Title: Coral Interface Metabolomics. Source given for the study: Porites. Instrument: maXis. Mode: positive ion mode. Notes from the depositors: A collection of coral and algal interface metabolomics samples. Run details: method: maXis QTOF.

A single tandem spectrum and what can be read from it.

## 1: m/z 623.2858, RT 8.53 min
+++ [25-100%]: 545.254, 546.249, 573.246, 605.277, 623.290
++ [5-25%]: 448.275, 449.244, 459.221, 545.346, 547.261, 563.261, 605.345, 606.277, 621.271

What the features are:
1 (623.2858): Ion C33H40FN4O7+; neutral C33H39FN4O7, RDBE 16; structure open.
Assigned peaks: 623.290: precursor; 605.277: C33H38FN4O6+ (loss of H2O); 573.246: C32H35N3O7+•; 563.261: C31H37N3O7+•; 547.261: C32H36FN2O5+ (loss of CH4N2O2); 546.249: C32H36NO7+ (loss of CH4FN3)
